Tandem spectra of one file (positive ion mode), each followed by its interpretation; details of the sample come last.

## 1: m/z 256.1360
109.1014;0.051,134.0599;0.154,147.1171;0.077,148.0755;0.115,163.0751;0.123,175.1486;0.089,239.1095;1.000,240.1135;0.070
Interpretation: Ion C13H22NO2S+, likely [M+H]+ of C13H21NO2S; structure open. Likely class: Benzene and substituted derivatives. Elutes at 569 s.
Peak formulas, by exact mass: 239.1095 C13H19O2S+; 175.1486 C13H19+; 163.0751 C10H11O2+; 148.0755 C9H10NO+; 147.1171 C11H15+; 134.0599 C8H8NO+; 109.1014 C8H13+
Possible structures for C13H21NO2S [M+H]+ (probability): CCCSc1cc(OC)c(CCN)cc1OC: 0.43; 4-heptylbenzenesulfonamide, CCCCCCCc1ccc(S(N)(=O)=O)cc1: 0.04; none of these: 0.53

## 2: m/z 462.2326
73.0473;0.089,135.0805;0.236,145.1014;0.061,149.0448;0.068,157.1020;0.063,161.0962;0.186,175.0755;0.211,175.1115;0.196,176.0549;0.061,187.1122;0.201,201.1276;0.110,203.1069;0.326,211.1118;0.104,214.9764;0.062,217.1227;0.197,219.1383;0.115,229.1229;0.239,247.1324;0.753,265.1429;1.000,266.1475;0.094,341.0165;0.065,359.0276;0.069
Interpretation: Ion C21H36NO10+, likely [M+NH4]+ of C21H32O10; structure open. Likely class: Prenol lipids. Elutes at 456 s.
Peak formulas, by exact mass: 265.1429 C15H21O4+; 247.1324 C15H19O3+; 229.1229 C15H17O2+; 219.1383 C14H19O2+; 217.1227 C14H17O2+; 211.1118 C15H15O+; 203.1069 C13H15O2+; 201.1276 C14H17O+; 187.1122 C13H15O+; 176.0549 C6H10NO5+; 175.1115 C12H15O+; 175.0755 C11H11O2+; 161.0962 C11H13O+; 157.1020 C12H13+; 149.0448 C5H9O5+; 145.1014 C11H13+; 135.0805 C9H11O+
Possible structures for C21H32O10 [M+NH4]+ (probability): dihydrophaseic acid 4-O-glucoside, CC(C=CC1(O)C2(C)COC1(C)CC(OC1OC(CO)C(O)C(O)C1O)C2)=CC(=O)O: 0.13; CC1C2(OC3OC(CO)C(O)C(O)C3O)CC34CC(=O)OC3(CC(O)C4C)C1(C)CO2: 0.05; none of these: 0.82

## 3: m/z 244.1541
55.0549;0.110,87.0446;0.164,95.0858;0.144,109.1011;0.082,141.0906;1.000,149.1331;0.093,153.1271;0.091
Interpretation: Ion C12H22NO4+, likely [M+NH4]+ of C12H18O4; structure open. Likely class: Carboxylic acids and derivatives. Elutes at 203 s.
Peak formulas, by exact mass: 153.1271 C10H17O+; 149.1331 C11H17+; 141.0906 C8H13O2+; 109.1011 C8H13+; 95.0858 C7H11+; 87.0446 C4H7O2+; 55.0549 C4H7+
Possible structures for C12H18O4 [M+NH4]+ (probability): 1,3-Butyleneglycol dimethacrylate, C=C(C)C(=O)OCCC(C)OC(=O)C(=C)C: 0.21; Butane-1,4-diyl bis(2-methylprop-2-enoate), C=C(C)C(=O)OCCCCOC(=O)C(=C)C: 0.17; none of these: 0.62

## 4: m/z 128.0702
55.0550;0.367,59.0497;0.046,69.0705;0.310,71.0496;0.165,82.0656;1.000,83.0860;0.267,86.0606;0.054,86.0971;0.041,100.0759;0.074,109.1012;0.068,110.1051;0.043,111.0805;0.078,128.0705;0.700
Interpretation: Composition C6H10NO2+; not identified further. Likely class: Carboxylic acids and derivatives. Elutes at 627 s.
Peak formulas, by exact mass: 128.0705 C6H10NO2+ precursor; 100.0759 C5H10NO+; 86.0606 C4H8NO+; 82.0656 C5H8N+; 71.0496 C4H7O+; 69.0705 C5H9+; 59.0497 C3H7O+; 55.0550 C4H7+
Possible structures for C6H9NO2 [M+H]+ (probability): 2,3,4,5-tetrahydropyridine-2-carboxylic acid, O=C(O)C1CCCC=N1: 0.14; 4-methyl-2,3-dihydro-1H-pyrrole-2-carboxylic acid, CC1=CNC(C(=O)O)C1: 0.13; none of these: 0.73

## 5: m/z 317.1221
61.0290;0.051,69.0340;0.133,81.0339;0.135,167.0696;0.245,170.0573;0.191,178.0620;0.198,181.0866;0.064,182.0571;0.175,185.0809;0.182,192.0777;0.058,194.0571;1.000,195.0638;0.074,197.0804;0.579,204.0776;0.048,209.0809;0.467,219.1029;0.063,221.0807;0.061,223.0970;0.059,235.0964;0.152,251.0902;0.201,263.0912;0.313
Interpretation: Ion C14H21O8+, likely [M+H]+ of C14H20O8; structure open. Elutes at 469 s.
Peak formulas, by exact mass: 263.0912 C14H15O5+; 251.0902 C13H15O5+; 235.0964 C13H15O4+; 223.0970 C12H15O4+; 221.0807 C12H13O4+; 219.1029 C13H15O3+; 209.0809 C11H13O4+; 197.0804 C10H13O4+; 195.0638 C10H11O4+; 194.0571 C10H10O4+•; 185.0809 C9H13O4+; 182.0571 C9H10O4+•; 181.0866 C10H13O3+; 178.0620 C10H10O3+•; 170.0573 C8H10O4+•; 167.0696 C9H11O3+; 81.0339 C5H5O+; 69.0340 C4H5O+; 61.0290 C2H5O2+

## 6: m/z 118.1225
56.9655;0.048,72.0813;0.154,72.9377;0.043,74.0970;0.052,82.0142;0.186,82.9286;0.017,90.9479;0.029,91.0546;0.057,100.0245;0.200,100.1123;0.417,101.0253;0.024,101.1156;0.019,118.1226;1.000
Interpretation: [M+H]+ of C6H15NO: N,N-Diethylethanolamine, CCN(CC)CCO. Likely class: Organonitrogen compounds. Elutes at 76 s.
Peak formulas, by exact mass: 118.1226 C6H16NO+ precursor; 100.1123 C6H14N+; 74.0970 C4H12N+; 72.0813 C4H10N+
Possible structures for C6H15NO [M+H]+ (probability): N,N-Diethylethanolamine, CCN(CC)CCO: 0.91; none of these: 0.09

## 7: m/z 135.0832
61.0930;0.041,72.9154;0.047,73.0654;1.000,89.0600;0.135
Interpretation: Ion C6H15OS+, likely [M+H]+ of C6H14OS; structure open. Elutes at 729 s.
Peak formulas, by exact mass: 73.0654 C4H9O+

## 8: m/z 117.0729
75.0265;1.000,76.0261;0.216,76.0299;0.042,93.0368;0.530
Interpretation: Composition C6H13S+; not identified further. Elutes at 713 s.
Peak formulas, by exact mass: 75.0265 C3H7S+

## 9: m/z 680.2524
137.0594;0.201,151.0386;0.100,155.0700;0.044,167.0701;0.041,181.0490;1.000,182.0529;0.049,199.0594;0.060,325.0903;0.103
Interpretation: Ion C32H42NO15+, likely [M+NH4]+ of C32H38O15; structure open. Elutes at 495 s.
Peak formulas, by exact mass: 325.0903 C15H17O8+; 199.0594 C9H11O5+; 181.0490 C9H9O4+; 167.0701 C9H11O3+; 155.0700 C8H11O3+; 151.0386 C8H7O3+; 137.0594 C8H9O2+

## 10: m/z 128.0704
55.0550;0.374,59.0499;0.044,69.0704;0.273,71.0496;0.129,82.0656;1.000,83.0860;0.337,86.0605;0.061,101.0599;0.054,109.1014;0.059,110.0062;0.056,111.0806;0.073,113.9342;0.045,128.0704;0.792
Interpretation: Composition C6H10NO2+; not identified further. Likely class: Carboxylic acids and derivatives. Elutes at 605 s.
Peak formulas, by exact mass: 128.0704 C6H10NO2+ precursor; 101.0599 C5H9O2+; 86.0605 C4H8NO+; 82.0656 C5H8N+; 71.0496 C4H7O+; 69.0704 C5H9+; 59.0499 C3H7O+; 55.0550 C4H7+
Possible structures for C6H9NO2 [M+H]+ (probability): 2,3,4,5-tetrahydropyridine-2-carboxylic acid, O=C(O)C1CCCC=N1: 0.14; 4-methyl-2,3-dihydro-1H-pyrrole-2-carboxylic acid, CC1=CNC(C(=O)O)C1: 0.13; none of these: 0.73

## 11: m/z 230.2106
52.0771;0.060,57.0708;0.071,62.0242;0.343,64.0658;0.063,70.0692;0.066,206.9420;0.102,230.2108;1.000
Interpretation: Ion C13H28NO2+, likely [M+H]+ of C13H27NO2; structure open. Elutes at 650 s.
Peak formulas, by exact mass: 230.2108 C13H28NO2+ precursor; 62.0242 CH4NO2+; 57.0708 C4H9+
Possible structures for C13H27NO2 [M+H]+ (probability): dodecylcarbamic acid, CCCCCCCCCCCCNC(=O)O: 0.06; dodecyl carbamate, CCCCCCCCCCCCOC(N)=O: 0.06; none of these: 0.88

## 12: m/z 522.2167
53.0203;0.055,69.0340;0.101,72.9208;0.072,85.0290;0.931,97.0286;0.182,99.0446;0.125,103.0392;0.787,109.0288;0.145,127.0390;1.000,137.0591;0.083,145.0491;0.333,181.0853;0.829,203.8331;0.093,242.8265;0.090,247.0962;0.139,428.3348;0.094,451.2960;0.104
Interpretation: Ion C22H36NO13+, likely [M+NH4]+ of C22H32O13; structure open. Elutes at 476 s.
Peak formulas, by exact mass: 247.0962 C14H15O4+; 181.0853 C10H13O3+; 145.0491 C6H9O4+; 137.0591 C8H9O2+; 127.0390 C6H7O3+; 109.0288 C6H5O2+; 103.0392 C4H7O3+; 99.0446 C5H7O2+; 97.0286 C5H5O2+; 85.0290 C4H5O2+; 69.0340 C4H5O+

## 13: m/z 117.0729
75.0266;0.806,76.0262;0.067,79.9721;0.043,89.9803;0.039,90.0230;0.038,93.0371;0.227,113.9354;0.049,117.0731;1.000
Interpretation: Composition C6H13S+; not identified further. Elutes at 681 s.
Peak formulas, by exact mass: 117.0731 C6H13S+ precursor; 75.0266 C3H7S+

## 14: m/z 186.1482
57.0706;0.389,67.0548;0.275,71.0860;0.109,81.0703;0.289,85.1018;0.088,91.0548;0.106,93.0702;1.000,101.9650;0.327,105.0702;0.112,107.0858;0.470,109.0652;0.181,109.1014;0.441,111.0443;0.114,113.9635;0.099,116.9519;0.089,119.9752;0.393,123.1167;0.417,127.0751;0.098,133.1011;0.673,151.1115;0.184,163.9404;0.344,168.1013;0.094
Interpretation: Ion C10H20NO2+, likely [M+NH4]+ of C10H16O2; structure open. Elutes at 524 s.
Peak formulas, by exact mass: 151.1115 C10H15O+; 133.1011 C10H13+; 127.0751 C7H11O2+; 123.1167 C9H15+; 109.1014 C8H13+; 109.0652 C7H9O+; 107.0858 C8H11+; 105.0702 C8H9+; 93.0702 C7H9+; 91.0548 C7H7+; 85.1018 C6H13+; 81.0703 C6H9+; 71.0860 C5H11+; 67.0548 C5H7+; 57.0706 C4H9+

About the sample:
Listed for the study as a whole: Bacteria, Fungi
Mass spectrometer: Q Exactive Plus
Sample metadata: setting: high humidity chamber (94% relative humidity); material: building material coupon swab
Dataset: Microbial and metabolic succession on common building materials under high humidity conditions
Keywords: metabolomics, built environment
